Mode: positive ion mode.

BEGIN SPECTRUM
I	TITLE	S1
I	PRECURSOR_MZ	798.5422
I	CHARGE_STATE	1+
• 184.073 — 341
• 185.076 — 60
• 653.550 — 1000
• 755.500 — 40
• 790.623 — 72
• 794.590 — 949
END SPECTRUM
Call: [M+Na]+ of PE O-40:7, C45H78NO7P. This ion alone may not settle the call. Estimated probability 0.93. It comes off at 429 s.

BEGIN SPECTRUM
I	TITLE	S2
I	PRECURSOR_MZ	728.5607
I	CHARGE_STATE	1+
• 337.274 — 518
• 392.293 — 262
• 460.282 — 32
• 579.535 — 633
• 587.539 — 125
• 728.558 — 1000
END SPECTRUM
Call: [M+H]+ of PE O-36:3, C41H78NO7P. Estimated probability 0.96. It comes off at 435 s.
Peaks: m/z 337.274 C21H37O3+; m/z 460.282 C23H43NO6P+; m/z 579.535 C37H71O4+; m/z 587.539 C39H71O3+; m/z 728.558 precursor

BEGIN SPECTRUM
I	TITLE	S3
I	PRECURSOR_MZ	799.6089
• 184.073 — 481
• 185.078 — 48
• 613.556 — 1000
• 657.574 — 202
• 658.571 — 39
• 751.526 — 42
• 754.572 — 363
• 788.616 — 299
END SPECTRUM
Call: Unknown. It comes off at 439 s.

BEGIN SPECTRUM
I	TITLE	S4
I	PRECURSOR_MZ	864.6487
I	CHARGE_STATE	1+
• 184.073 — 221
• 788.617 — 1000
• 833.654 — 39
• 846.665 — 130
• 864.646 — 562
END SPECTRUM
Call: Likely formula C50H90NO8P ([M+H]+, ion C50H91NO8P+). Likely class: Glycerophospholipids. Estimated probability 0.90. It comes off at 440 s.
Peaks: m/z 184.073 C5H15NO4P+; m/z 788.617 C44H87NO8P+ (C6H4 lost); m/z 864.646 precursor

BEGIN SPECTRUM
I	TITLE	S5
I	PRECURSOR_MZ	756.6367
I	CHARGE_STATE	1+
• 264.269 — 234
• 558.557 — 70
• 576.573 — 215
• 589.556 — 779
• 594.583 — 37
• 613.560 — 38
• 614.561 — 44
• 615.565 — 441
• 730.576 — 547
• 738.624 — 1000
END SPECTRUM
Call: [M+H]+ of HexCer 38:1;O2, C44H85NO8. Estimated probability 0.92. It comes off at 442 s.
Peaks: m/z 264.269 C18H34N+; m/z 576.573 C38H74NO2+; m/z 589.556 C39H73O3+; m/z 738.624 C44H84NO7+ (H2O lost)

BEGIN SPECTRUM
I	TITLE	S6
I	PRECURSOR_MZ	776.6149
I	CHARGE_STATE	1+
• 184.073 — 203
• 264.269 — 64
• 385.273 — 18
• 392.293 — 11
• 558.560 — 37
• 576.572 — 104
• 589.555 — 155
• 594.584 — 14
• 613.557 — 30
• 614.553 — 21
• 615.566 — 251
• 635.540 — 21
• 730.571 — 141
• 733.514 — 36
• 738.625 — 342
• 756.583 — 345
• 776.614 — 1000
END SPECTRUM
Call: Level 3: PC 35:0 | C43H86NO8P | [M+H]+. It comes off at 442 s.
Peaks: m/z 184.073 C5H15NO4P+; m/z 264.269 C18H34N+; m/z 558.560 C38H72NO+; m/z 576.572 C38H74NO2+; m/z 589.555 C39H73O3+; m/z 613.557 C41H73O3+; m/z 614.553 C40H72NO3+; m/z 635.540 C36H76O6P+; m/z 730.571 C41H81NO7P+ (C2H6O lost); m/z 776.614 precursor

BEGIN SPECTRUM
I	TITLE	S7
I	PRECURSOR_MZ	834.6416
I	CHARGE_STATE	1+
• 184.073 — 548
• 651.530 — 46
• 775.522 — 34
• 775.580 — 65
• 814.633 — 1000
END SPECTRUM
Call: Level 4: C49H89NO7P+. It comes off at 442 s.
Peaks: m/z 184.073 C5H15NO4P+; m/z 651.530 C36H76O7P+

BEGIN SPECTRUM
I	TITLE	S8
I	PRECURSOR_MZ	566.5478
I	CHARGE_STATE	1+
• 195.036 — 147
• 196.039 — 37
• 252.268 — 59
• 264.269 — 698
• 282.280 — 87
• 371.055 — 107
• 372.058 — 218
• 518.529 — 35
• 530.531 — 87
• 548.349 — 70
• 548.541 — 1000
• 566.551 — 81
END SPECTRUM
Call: ceramide; Cer 18:1;O2/18:0; C36H71NO3; [M+H]+. It comes off at 446 s.
Peaks: m/z 252.268 C17H34N+; m/z 264.269 C18H34N+; m/z 282.280 C18H36NO+; m/z 530.531 C36H68NO+ (2 H2O lost); m/z 548.541 C36H70NO2+ (H2O lost); m/z 566.551 precursor

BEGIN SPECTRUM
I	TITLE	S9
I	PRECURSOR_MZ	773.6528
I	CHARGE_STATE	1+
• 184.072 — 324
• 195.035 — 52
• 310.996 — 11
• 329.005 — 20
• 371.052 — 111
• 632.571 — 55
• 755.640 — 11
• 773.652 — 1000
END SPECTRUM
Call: Lipid: SM 39:1;O2 (C44H89N2O6P, [M+H]+). Only the total of carbons and double bonds is known. It comes off at 448 s.
Peaks: m/z 184.072 C5H15NO4P+; m/z 773.652 precursor

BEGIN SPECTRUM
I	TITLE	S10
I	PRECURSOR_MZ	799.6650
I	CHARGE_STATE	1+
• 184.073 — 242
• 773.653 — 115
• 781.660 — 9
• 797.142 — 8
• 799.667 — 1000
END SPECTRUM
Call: [M+H]+ of SM 41:2;O2, C46H91N2O6P (rule-based lipid annotation). It comes off at 448 s.
Peaks: m/z 184.073 C5H15NO4P+; m/z 773.653 C44H90N2O6P+ (C2H2 lost); m/z 799.667 precursor

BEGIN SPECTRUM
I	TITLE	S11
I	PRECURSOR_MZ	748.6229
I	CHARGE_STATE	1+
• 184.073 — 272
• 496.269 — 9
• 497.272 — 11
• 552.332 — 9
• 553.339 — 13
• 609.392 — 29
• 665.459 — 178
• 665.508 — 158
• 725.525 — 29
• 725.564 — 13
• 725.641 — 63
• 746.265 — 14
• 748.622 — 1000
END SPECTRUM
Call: Level 3: PC O-34:0 | C42H86NO7P | [M+H]+. Only the total of carbons and double bonds is known. It comes off at 457 s.
Peaks: m/z 184.073 C5H15NO4P+; m/z 748.622 precursor

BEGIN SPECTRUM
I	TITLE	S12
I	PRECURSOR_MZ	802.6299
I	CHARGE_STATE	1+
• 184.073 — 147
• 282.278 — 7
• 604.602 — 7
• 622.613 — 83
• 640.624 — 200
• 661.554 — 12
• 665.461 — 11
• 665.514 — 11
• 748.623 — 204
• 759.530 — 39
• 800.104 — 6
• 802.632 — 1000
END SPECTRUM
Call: PC 37:1, C45H88NO8P, [M+H]+; phosphatidylcholine by its class-specific fragments. It comes off at 457 s.
Peaks: m/z 184.073 C5H15NO4P+; m/z 622.613 C40H80NO3+; m/z 640.624 C40H82NO4+; m/z 661.554 C38H78O6P+; m/z 665.514 C36H74O8P+; m/z 748.623 C42H87NO7P+ (C3H2O lost); m/z 802.632 precursor

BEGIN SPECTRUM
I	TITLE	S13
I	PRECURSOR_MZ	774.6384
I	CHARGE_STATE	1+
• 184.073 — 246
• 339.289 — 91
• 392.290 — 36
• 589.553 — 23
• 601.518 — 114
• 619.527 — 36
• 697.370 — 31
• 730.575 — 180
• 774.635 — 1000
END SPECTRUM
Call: Lipid: PC O-36:1 (C44H88NO7P, [M+H]+). It comes off at 461 s.
Peaks: m/z 184.073 C5H15NO4P+; m/z 339.289 C21H39O3+; m/z 589.553 C39H73O3+; m/z 730.575 C41H81NO7P+ (C3H8 lost); m/z 774.635 precursor

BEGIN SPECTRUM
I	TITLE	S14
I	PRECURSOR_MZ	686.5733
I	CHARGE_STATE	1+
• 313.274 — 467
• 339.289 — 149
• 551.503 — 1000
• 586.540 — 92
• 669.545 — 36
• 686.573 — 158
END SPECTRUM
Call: Tentative composition C43H76NO5+. It comes off at 471 s.
Peaks: m/z 313.274 C19H37O3+; m/z 339.289 C21H39O3+; m/z 551.503 C35H67O4+; m/z 586.540 C35H72NO5+; m/z 686.573 precursor

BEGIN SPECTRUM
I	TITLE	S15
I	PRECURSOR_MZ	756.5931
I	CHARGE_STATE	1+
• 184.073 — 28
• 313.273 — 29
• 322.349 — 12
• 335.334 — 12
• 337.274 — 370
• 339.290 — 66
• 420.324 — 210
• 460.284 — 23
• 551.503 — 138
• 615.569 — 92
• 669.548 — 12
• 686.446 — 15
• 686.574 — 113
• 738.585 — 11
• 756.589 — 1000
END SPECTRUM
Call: Ion formula C43H83NO7P+; adduct and structure open. Estimated probability 1.00. It comes off at 472 s.
Peaks: m/z 184.073 C5H15NO4P+; m/z 313.273 C19H37O3+; m/z 337.274 C21H37O3+; m/z 339.290 C21H39O3+; m/z 420.324 C22H47NO4P+; m/z 460.284 C23H43NO6P+; m/z 551.503 C35H67O4+; m/z 615.569 C41H75O3+; m/z 756.589 precursor

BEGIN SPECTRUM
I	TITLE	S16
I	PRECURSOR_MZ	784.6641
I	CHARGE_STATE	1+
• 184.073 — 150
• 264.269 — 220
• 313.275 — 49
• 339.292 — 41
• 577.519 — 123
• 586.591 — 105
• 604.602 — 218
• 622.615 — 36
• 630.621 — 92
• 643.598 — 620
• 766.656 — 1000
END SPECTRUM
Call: [M+H]+ of HexCer 40:1;O2, C46H89NO8. Estimated probability 0.95. It comes off at 474 s.
Peaks: m/z 184.073 C9H12O4+•; m/z 264.269 C18H34N+; m/z 313.275 C19H37O3+; m/z 577.519 C37H69O4+; m/z 586.591 C40H76NO+; m/z 604.602 C40H78NO2+; m/z 630.621 C42H80NO2+; m/z 766.656 C46H88NO7+ (H2O lost)

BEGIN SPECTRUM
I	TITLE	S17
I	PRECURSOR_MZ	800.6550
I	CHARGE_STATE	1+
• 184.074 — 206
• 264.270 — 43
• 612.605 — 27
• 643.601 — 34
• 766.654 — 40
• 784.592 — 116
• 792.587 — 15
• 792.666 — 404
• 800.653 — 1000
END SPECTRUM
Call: Lipid: PC O-38:2 (C46H90NO7P, [M+H]+). Only the total of carbons and double bonds is known. It comes off at 475 s.
Peaks: m/z 184.074 C5H15NO4P+; m/z 264.270 C18H34N+; m/z 643.601 C43H79O3+; m/z 800.653 precursor

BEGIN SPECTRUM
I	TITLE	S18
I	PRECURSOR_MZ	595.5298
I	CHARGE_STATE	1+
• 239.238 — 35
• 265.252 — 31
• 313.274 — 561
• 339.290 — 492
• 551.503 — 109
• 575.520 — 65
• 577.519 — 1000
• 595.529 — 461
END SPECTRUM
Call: Tentative composition C37H71O5+. It comes off at 476 s.
Peaks: m/z 313.274 C19H37O3+; m/z 339.290 C21H39O3+; m/z 551.503 C35H67O4+ (C2H4O lost); m/z 577.519 C37H69O4+ (H2O lost); m/z 595.529 precursor

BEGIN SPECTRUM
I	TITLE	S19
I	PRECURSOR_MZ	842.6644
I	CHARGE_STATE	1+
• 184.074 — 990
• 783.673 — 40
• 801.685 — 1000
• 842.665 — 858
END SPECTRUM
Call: Lipid: PC 40:2 (C48H92NO8P, [M+H]+). Only the total of carbons and double bonds is known. It comes off at 477 s.
Peaks: m/z 184.074 C5H15NO4P+; m/z 842.665 precursor

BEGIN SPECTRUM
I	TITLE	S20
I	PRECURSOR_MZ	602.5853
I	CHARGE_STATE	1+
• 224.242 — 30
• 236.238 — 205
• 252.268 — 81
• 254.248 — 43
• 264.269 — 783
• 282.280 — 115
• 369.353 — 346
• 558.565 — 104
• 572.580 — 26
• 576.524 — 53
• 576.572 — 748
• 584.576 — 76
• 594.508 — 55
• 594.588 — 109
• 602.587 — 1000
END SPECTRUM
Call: Level 3: Cer 18:1;O2/22:1 | C40H77NO3 | [M+H-H2O]+. It comes off at 478 s.
Peaks: m/z 236.238 C16H30N+; m/z 252.268 C17H34N+; m/z 254.248 C16H32NO+; m/z 264.269 C18H34N+; m/z 282.280 C18H36NO+; m/z 558.565 C38H72NO+ (C2H4O lost); m/z 576.572 C38H74NO2+ (C2H2 lost); m/z 584.576 C40H74NO+ (H2O lost); m/z 602.587 precursor

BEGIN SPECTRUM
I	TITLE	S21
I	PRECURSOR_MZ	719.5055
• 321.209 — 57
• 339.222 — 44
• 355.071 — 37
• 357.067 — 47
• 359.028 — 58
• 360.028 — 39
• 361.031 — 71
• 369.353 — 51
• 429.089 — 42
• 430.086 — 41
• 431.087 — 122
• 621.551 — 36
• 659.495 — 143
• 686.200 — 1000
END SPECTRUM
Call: Unassigned. It comes off at 484 s.

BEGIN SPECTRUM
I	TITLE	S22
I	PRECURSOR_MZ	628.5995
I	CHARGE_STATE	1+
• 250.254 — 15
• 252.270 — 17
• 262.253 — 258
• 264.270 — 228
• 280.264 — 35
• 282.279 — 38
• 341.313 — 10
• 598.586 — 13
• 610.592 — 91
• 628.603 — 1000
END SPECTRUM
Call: Ion formula C42H78NO2+; adduct and structure open. Likely class: Sphingolipids. Estimated probability 0.99. It comes off at 485 s.
Peaks: m/z 250.254 C17H32N+; m/z 252.270 C17H34N+; m/z 262.253 C18H32N+; m/z 264.270 C18H34N+; m/z 280.264 C18H34NO+; m/z 282.279 C18H36NO+; m/z 610.592 C42H76NO+ (H2O lost); m/z 628.603 precursor

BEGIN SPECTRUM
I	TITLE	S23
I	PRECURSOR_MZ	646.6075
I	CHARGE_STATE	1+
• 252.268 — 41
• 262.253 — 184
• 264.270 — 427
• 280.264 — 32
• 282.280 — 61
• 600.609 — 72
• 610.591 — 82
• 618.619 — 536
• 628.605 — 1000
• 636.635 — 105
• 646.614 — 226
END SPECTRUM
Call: Likely formula C42H79NO3 ([M+H]+, ion C42H80NO3+). Likely class: Sphingolipids. Estimated probability 0.95. It comes off at 486 s.
Peaks: m/z 252.268 C17H34N+; m/z 262.253 C18H32N+; m/z 264.270 C18H34N+; m/z 282.280 C18H36NO+; m/z 600.609 C41H78NO+ (CH2O2 lost); m/z 610.591 C42H76NO+ (2 H2O lost); m/z 618.619 C41H80NO2+ (CO lost); m/z 628.605 C42H78NO2+ (H2O lost); m/z 646.614 precursor

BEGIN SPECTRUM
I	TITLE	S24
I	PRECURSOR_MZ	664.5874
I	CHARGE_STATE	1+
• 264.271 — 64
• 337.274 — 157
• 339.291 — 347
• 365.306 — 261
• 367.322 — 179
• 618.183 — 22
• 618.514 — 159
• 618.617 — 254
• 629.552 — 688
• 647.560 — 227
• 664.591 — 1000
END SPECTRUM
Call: [M+NH4]+ of DG 38:3, C41H74O5 (rule-based lipid annotation). It comes off at 489 s.
Peaks: m/z 264.271 C18H34N+; m/z 337.274 C21H37O3+; m/z 339.291 C21H39O3+; m/z 365.306 C23H41O3+; m/z 367.322 C23H43O3+; m/z 629.552 C41H73O4+ (H2O + NH3 lost); m/z 647.560 C41H75O5+ (NH3 lost); m/z 664.591 precursor

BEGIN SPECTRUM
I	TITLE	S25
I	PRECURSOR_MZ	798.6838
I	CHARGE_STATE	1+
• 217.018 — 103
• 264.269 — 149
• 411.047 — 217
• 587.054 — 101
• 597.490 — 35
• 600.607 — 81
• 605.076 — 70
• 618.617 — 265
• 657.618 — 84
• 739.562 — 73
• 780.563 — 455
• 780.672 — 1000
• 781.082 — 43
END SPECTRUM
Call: Likely formula C47H91NO8 ([M+H]+, ion C47H92NO8+). Estimated probability 0.93. It comes off at 489 s.
Peaks: m/z 264.269 C18H34N+; m/z 600.607 C41H78NO+; m/z 618.617 C41H80NO2+; m/z 657.618 C44H81O3+; m/z 780.672 C47H90NO7+ (H2O lost)

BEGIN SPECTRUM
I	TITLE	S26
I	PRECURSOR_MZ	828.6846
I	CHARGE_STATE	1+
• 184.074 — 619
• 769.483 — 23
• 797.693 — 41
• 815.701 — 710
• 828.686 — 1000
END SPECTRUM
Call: [M+H]+ of PC O-40:2, C48H94NO7P (rule-based lipid annotation). Only the total of carbons and double bonds is known. It comes off at 494 s.
Peaks: m/z 184.074 C5H15NO4P+; m/z 828.686 precursor

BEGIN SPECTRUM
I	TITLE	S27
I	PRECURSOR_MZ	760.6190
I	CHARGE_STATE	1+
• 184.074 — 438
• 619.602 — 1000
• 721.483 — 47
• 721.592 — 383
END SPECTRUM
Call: Ion formula C43H87NO7P+; adduct and structure open. Estimated probability 0.96. It comes off at 497 s.
Peaks: m/z 184.074 C5H15NO4P+; m/z 619.602 C41H79O3+

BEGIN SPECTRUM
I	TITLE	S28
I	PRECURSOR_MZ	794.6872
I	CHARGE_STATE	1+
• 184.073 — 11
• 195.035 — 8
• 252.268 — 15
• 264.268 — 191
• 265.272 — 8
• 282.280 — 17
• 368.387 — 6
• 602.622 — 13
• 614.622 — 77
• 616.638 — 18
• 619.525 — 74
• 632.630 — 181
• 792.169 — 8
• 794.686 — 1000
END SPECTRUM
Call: Likely formula C48H93NO8 ([M+H-H2O]+, ion C48H92NO7+). Estimated probability 0.97. It comes off at 502 s.
Peaks: m/z 252.268 C17H34N+; m/z 264.268 C18H34N+; m/z 282.280 C18H36NO+; m/z 602.622 C41H80NO+; m/z 614.622 C42H80NO+; m/z 616.638 C42H82NO+; m/z 632.630 C46H80+•; m/z 794.686 precursor

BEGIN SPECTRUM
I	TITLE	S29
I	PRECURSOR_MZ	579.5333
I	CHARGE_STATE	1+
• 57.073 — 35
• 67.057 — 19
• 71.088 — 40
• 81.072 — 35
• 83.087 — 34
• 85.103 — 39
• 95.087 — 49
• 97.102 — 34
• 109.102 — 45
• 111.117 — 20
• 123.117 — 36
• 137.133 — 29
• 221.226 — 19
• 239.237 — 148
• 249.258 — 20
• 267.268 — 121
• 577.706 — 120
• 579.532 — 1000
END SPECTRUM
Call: Ion formula C37H71O4+; adduct and structure open. Likely class: Glycerolipids. Estimated probability 0.99. It comes off at 503 s.
Peaks: m/z 95.087 C7H11+; m/z 97.102 C7H13+; m/z 109.102 C8H13+; m/z 111.117 C8H15+; m/z 123.117 C9H15+; m/z 137.133 C10H17+; m/z 221.226 C16H29+; m/z 239.237 C16H31O+; m/z 249.258 C18H33+; m/z 267.268 C18H35O+; m/z 579.532 precursor

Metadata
Source: Mus musculus
Treatment: Mediterranean diet (maternal)
Method: QTOF positive mode
Material: plasma
Time: 10.1 months of age
Data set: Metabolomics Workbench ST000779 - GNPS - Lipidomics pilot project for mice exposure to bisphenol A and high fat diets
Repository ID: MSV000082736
